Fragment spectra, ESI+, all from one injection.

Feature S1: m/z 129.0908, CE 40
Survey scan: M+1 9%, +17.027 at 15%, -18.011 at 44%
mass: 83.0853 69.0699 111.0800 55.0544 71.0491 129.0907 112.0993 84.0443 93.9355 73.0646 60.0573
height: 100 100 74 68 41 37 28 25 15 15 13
ion: [C6H11+ loss of CH2O2] [C5H9+ loss of C2H4O2] [C7H11O+ loss of H2O] [C4H7+ loss of C3H6O2] [C4H7O+ loss of C3H6O] [C7H13O2+ (precursor)] - - - [C4H9O+ loss of C3H4O] -
Assignment: Likely formula C7H12O2 ([M+H]+, ion C7H13O2+). (p = 0.97). It comes off at 1092 s.

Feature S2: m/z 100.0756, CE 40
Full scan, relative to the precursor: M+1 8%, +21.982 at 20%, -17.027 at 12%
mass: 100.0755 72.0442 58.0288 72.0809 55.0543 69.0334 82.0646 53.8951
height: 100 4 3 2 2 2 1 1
ion: [C5H10NO+ (precursor)] [C3H6NO+ loss of C2H4] [C2H4NO+ loss of C3H6] [C4H10N+ loss of CO] [C4H7+ loss of CH3NO] [C4H5O+ loss of CH5N] [C5H8N+ loss of H2O] -
Assignment: Composition C5H10NO+; not identified further. (p = 0.99). It comes off at 1093 s.

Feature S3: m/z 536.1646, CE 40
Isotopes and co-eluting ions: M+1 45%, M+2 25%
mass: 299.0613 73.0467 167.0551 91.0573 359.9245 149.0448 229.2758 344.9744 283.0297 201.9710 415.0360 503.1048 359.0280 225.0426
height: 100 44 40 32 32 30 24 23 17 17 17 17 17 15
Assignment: Unassigned. It comes off at 1093 s.

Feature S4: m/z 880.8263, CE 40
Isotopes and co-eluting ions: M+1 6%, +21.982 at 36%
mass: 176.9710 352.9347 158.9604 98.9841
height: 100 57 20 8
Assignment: No annotation. It comes off at 1094 s.

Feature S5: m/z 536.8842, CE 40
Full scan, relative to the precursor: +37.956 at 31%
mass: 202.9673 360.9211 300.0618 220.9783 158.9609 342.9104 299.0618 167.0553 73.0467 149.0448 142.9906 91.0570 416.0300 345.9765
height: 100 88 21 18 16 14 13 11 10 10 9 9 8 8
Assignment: Unassigned. It comes off at 1089 s.

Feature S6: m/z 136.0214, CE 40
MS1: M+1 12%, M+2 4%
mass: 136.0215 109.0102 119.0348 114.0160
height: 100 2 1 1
ion: [C7H6NS+ (precursor)] [C6H5S+ loss of HCN] - -
Assignment: Composition C7H6NS+; not identified further. (p = 0.92). It comes off at 1092 s.

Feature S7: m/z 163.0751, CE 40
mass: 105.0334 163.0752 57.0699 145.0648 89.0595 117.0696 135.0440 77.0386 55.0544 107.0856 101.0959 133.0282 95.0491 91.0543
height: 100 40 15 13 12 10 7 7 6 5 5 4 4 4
ion: [C7H5O+ loss of C3H6O] [C10H11O2+ (precursor)] - [C10H9O+ loss of H2O] - [C9H9+ loss of CH2O2] [C8H7O2+ loss of C2H4] [C6H5+ loss of C4H6O2] [C4H7+ loss of C6H4O2] [C8H11+ loss of C2O2] - [C8H5O2+ loss of C2H6] [C6H7O+ loss of C4H4O] -
Assignment: Composition C10H11O2+; not identified further. (p = 1.00). It comes off at 1095 s.
Ranked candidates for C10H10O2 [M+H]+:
Benzoylacetone, CC(=O)CC(=O)c1ccccc1 0.18
something else 0.82

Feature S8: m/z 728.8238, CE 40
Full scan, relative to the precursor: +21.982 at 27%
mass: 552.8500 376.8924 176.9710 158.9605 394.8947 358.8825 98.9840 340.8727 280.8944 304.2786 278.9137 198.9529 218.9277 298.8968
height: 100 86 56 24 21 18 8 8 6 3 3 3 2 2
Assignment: Not annotated. It comes off at 1098 s.

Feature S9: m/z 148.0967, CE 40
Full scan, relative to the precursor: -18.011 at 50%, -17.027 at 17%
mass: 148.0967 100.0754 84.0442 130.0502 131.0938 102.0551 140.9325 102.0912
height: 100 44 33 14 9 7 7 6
ion: [C6H14NO3+ (precursor)] [C5H10NO+ loss of CH4O2] [C4H6NO+ loss of C2H8O2] - - [C4H8NO2+ loss of C2H6O] - [C5H12NO+ loss of CH2O2]
Assignment: Composition C6H14NO3+; not identified further. (p = 1.00). It comes off at 1090 s.

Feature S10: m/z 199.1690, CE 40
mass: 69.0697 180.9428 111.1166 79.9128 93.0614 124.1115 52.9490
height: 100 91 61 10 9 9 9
ion: [C5H9+ loss of C7H14O2] - [C8H15+ loss of C4H8O2] - - - -
Assignment: Composition C12H23O2+; not identified further. (p = 0.97). It comes off at 1093 s.

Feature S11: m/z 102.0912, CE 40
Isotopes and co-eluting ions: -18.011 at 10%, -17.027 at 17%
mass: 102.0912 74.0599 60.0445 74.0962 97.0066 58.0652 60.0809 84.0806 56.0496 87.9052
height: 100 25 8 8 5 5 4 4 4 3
ion: [C5H12NO+ (precursor)] [C3H8NO+ loss of C2H4] [C2H6NO+ loss of C3H6] [C4H12N+ loss of CO] - [C3H8N+ loss of C2H4O] [C3H10N+ loss of C2H2O] [C5H10N+ loss of H2O] [C3H6N+ loss of C2H6O] -
Assignment: Composition C5H12NO+; not identified further. (p = 1.00). It comes off at 1097 s.

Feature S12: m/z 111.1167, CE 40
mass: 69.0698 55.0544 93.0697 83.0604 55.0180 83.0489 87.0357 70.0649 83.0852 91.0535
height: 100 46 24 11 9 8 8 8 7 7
ion: [C5H9+ loss of C3H6] [C4H7+ loss of C4H8] - - - - - - [C6H11+ loss of C2H4] -
Assignment: Composition C8H15+; not identified further. (p = 1.00). It comes off at 1097 s.

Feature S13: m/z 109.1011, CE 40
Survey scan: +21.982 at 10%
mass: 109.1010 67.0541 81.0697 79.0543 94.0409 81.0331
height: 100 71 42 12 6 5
ion: [C8H13+ (precursor)] [C5H7+ loss of C3H6] [C6H9+ loss of C2H4] [C6H7+ loss of C2H6] - -
Assignment: Composition C8H13+; not identified further. (p = 1.00). It comes off at 1092 s.

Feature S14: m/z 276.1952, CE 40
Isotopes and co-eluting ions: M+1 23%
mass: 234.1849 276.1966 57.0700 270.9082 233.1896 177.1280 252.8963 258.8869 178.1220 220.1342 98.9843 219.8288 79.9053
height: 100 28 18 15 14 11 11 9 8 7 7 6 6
ion: [C15H24NO+ loss of C2H2O] [C17H26NO2+ (precursor)] [C4H9+] - [C16H25O+ loss of HNCO] [C12H17O+ loss of C5H9NO] - - [C11H16NO+ loss of C6H10O] - - - -
Assignment: Composition C17H26NO2+; not identified further. (p = 0.93). It comes off at 1093 s.
Ranked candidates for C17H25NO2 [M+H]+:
CC(C)(C)c1cc(C2CC(=O)N2)cc(C(C)(C)C)c1O (in silico) 0.10
3-(3,5-ditert-butyl-2-hydroxyphenyl)prop-2-enamide, CC(C)(C)c1cc(C=CC(N)=O)c(O)c(C(C)(C)C)c1 0.03
something else 0.87

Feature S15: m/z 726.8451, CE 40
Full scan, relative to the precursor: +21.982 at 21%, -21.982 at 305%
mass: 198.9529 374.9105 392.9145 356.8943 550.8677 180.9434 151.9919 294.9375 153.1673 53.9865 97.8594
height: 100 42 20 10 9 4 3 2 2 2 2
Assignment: No annotation. It comes off at 1093 s.

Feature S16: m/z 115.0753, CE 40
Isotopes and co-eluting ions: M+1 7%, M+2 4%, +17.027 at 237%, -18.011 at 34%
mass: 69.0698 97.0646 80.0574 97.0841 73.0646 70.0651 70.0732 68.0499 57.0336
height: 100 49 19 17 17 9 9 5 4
ion: [C5H9+ loss of CH2O2] [C6H9O+ loss of H2O] - - [C4H9O+ loss of C2H2O] - - - [C3H5O+ loss of C3H6O]
Assignment: Likely formula C6H10O2 ([M+H]+, ion C6H11O2+). (p = 1.00). It comes off at 1097 s.
Ranked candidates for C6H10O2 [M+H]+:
Caprolactone, O=C1CCCCCO1 0.26
Hexane-2,5-dione, CC(=O)CCC(C)=O 0.04
Gamma-Caprolactone, CCC1CCC(=O)O1 0.04
3,4-hexanedione, CCC(=O)C(=O)CC 0.04
something else 0.62

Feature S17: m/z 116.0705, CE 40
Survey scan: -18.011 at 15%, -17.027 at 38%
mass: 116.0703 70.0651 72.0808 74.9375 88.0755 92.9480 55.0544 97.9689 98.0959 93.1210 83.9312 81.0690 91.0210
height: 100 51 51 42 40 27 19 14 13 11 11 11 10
ion: [C5H10NO2+ (precursor)] [C4H8N+ loss of CH2O2] [C4H10N+ loss of CO2] - [C4H10NO+ loss of CO] - [C4H7+ loss of CH3NO2] - - - - - -
Assignment: Composition C5H10NO2+; not identified further. (p = 0.97). It comes off at 1094 s.

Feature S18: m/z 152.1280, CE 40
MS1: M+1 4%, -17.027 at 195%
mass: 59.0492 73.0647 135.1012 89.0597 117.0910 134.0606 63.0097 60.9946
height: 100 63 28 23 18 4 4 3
ion: [C3H7O+ loss of C3H11NO2] [C4H9O+ loss of C2H9NO2] [C6H15O3+ loss of NH3] [C4H9O2+ loss of C2H9NO] [C6H13O2+ loss of H2O + NH3] - - -
Assignment: Likely formula C6H14O3 ([M+NH4]+, ion C6H18NO3+). (p = 0.96). It comes off at 1090 s.

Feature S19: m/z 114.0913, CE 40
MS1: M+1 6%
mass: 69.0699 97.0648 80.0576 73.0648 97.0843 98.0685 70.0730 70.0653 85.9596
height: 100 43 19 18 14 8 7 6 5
ion: [C5H9+ loss of CH3NO] [C6H9O+ loss of NH3] - [C4H9O+ loss of C2H3N] - - - [C4H8N+ loss of C2H4O] -
Assignment: Composition C6H12NO+; not identified further. (p = 1.00). It comes off at 1088 s.

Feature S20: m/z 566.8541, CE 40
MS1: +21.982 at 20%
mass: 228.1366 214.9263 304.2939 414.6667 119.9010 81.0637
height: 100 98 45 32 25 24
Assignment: Unassigned. It comes off at 1096 s.

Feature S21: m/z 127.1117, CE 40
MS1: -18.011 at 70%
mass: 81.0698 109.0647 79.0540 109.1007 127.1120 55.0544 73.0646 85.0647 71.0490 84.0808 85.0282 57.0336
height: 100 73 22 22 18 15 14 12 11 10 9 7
ion: [C6H9+ loss of C2H6O] - [C6H7+ loss of C2H8O] [C8H13+ loss of H2O] [C8H15O+ (precursor)] [C4H7+ loss of C4H8O] [C4H9O+ loss of C4H6] [C5H9O+ loss of C3H6] [C4H7O+ loss of C4H8] - - [C3H5O+ loss of C5H10]
Assignment: Likely formula C8H14O ([M+H]+, ion C8H15O+). (p = 0.92). It comes off at 1088 s.

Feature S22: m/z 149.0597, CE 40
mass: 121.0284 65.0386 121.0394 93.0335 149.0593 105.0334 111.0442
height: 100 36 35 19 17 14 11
ion: [C7H5O2+ loss of C2H4] [C5H5+ loss of C4H4O2] - [C6H5O+ loss of C3H4O] [C9H9O2+ (precursor)] [C7H5O+ loss of C2H4O] [C6H7O2+ loss of C3H2]
Assignment: Composition C9H9O2+; not identified further. (p = 1.00). It comes off at 1087 s.
Ranked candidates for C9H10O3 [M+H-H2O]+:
Ethyl salicylate, CCOC(=O)c1ccccc1O 0.20
2-Ethoxybenzoic acid, CCOc1ccccc1C(=O)O 0.03
something else 0.77

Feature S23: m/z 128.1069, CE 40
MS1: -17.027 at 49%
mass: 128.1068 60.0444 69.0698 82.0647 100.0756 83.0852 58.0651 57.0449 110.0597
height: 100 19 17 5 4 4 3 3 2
ion: [C7H14NO+ (precursor)] [C2H6NO+ loss of C5H8] [C5H9+ loss of C2H5NO] [C5H8N+ loss of C2H6O] [C5H10NO+ loss of C2H4] [C6H11+ loss of CH3NO] [C3H8N+ loss of C4H6O] - -
Assignment: Composition C7H14NO+; not identified further. (p = 1.00). It comes off at 1092 s.
Ranked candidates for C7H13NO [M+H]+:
N-cyclopentylacetamide, CC(=O)NC1CCCC1 0.08
2,4,4-trimethyl-5,6-dihydro-1,3-oxazine, CC1=NC(C)(C)CCO1 0.04
something else 0.88

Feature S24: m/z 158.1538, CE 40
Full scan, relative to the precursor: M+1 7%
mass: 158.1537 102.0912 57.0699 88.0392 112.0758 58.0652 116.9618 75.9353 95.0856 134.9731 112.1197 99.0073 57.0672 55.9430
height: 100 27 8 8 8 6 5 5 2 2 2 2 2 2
ion: [C9H20NO+ (precursor)] [C5H12NO+ loss of C4H8] [C4H9+ loss of C5H11NO] - - [C3H8N+ loss of C6H12O] - - [C7H11+ loss of C2H9NO] - - - - -
Assignment: Composition C9H20NO+; not identified further. (p = 0.91). It comes off at 1093 s.

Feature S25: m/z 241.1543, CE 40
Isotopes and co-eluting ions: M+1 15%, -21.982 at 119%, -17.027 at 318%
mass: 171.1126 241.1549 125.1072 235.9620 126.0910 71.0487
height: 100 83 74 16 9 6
ion: [C8H15N2O2+ loss of C4H6O] [C12H21N2O3+ (precursor)] [C7H13N2+ loss of C5H8O3] - [C7H12NO+ loss of C5H9NO2] [C4H7O+ loss of C8H14N2O2]
Assignment: Composition C12H21N2O3+; not identified further. Class: Carboxylic acids and derivatives. (p = 0.91). It comes off at 1091 s.

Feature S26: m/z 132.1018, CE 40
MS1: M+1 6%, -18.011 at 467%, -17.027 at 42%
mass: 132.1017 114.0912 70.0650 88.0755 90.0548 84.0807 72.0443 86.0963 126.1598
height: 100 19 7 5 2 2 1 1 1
ion: [C6H14NO2+ (precursor)] [C6H12NO+ loss of H2O] [C4H8N+ loss of C2H6O2] [C4H10NO+ loss of C2H4O] - [C5H10N+ loss of CH4O2] - [C5H12N+ loss of CH2O2] -
Assignment: Level 3: C6H13NO2 | [M+H]+ | 4-(2-Hydroxyethyl)morpholine or isomer | C1COCCN1CCO. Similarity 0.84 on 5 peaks. It comes off at 1097 s.

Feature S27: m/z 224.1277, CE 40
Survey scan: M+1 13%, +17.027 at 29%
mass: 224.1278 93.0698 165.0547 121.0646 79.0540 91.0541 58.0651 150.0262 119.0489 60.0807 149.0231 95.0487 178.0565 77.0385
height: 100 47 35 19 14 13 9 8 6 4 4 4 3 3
ion: [C12H18NO3+ (precursor)] [C7H9+ loss of C5H9NO3] [C9H9O3+ loss of C3H9N] [C8H9O+ loss of C4H9NO2] [C6H7+ loss of C6H11NO3] [C7H7+ loss of C5H11NO3] [C3H8N+ loss of C9H10O3] - [C8H7O+ loss of C4H11NO2] [C3H10N+ loss of C9H8O3] - [C6H7O+ loss of C6H11NO2] - [C6H5+ loss of C6H13NO3]
Assignment: Composition C12H18NO3+; not identified further. (p = 1.00). It comes off at 1092 s.
Ranked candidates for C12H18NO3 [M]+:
tyrosine betaine, C[N+](C)(C)C(Cc1ccc(O)cc1)C(=O)O 0.10
C[N+](C)(C)CC(OC(=O)O)c1ccccc1 (in silico) 0.05
something else 0.85

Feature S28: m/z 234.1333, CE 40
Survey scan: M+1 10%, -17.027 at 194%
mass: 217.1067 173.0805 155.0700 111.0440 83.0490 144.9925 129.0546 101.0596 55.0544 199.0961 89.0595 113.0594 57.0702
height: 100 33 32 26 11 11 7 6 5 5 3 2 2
ion: [C10H17O5+ loss of NH3] [C8H13O4+ loss of C2H7NO] [C8H11O3+ loss of C2H9NO2] [C6H7O2+ loss of C4H13NO3] [C5H7O+ loss of C5H13NO4] - [C6H9O3+ loss of C4H11NO2] [C5H9O2+ loss of C5H11NO3] [C4H7+ loss of C6H13NO5] [C10H15O4+ loss of H2O + NH3] - - -
Assignment: Composition C10H20NO5+; not identified further. (p = 1.00). It comes off at 1094 s.

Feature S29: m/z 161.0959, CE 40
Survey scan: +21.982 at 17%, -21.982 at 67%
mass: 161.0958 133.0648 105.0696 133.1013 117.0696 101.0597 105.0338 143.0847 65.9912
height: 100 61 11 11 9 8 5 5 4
ion: [C11H13O+ (precursor)] [C9H9O+ loss of C2H4] [C8H9+ loss of C3H4O] [C10H13+ loss of CO] [C9H9+ loss of C2H4O] - [C7H5O+ loss of C4H8] [C11H11+ loss of H2O] -
Assignment: Composition C11H13O+; not identified further. May be an in-source fragment. (p = 1.00). It comes off at 1093 s.

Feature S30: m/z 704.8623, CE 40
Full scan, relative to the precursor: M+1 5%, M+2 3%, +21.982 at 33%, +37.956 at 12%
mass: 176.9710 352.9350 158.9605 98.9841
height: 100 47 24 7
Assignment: Unassigned. It comes off at 1092 s.

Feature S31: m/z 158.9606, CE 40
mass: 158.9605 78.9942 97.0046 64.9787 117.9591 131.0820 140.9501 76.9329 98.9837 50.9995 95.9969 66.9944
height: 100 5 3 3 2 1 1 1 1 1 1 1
ion: [CH5O5P2+ (precursor)] - - - - - [CH3O4P2+ loss of H2O] - - - - -
Assignment: Composition CH5O5P2+; not identified further. This ion alone may not settle the call. (p = 0.97). It comes off at 1089 s.

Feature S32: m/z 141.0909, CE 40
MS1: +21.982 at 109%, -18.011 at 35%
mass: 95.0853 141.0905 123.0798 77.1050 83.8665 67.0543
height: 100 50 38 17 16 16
ion: [C7H11+ loss of CH2O2] [C8H13O2+ (precursor)] [C8H11O+ loss of H2O] - - [C5H7+ loss of C3H6O2]
Assignment: Composition C8H13O2+; not identified further. (p = 1.00). It comes off at 1089 s.

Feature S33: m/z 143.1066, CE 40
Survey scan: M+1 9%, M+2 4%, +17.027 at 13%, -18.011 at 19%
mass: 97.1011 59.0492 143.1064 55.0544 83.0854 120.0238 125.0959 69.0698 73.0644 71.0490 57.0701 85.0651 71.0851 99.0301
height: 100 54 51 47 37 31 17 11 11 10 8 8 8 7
ion: [C7H13+ loss of CH2O2] [C3H7O+ loss of C5H8O] [C8H15O2+ (precursor)] [C4H7+ loss of C4H8O2] [C6H11+ loss of C2H4O2] - [C8H13O+ loss of H2O] [C5H9+ loss of C3H6O2] [C4H9O+ loss of C4H6O] [C4H7O+ loss of C4H8O] [C4H9+ loss of C4H6O2] [C5H9O+ loss of C3H6O] [C5H11+ loss of C3H4O2] -
Assignment: Likely formula C8H14O2 ([M+H]+, ion C8H15O2+). (p = 0.71). It comes off at 1090 s.

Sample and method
Acquired on: Thermo Q Exactive HF-X Orbitrap
Run type: pooled QC
Method: data-dependent MS/MS, positive mode
Sample metadata: chromatography: HILIC; SeQuant ZIC- pHILIC (150 x 2.1mm,5um); material: Brain
Data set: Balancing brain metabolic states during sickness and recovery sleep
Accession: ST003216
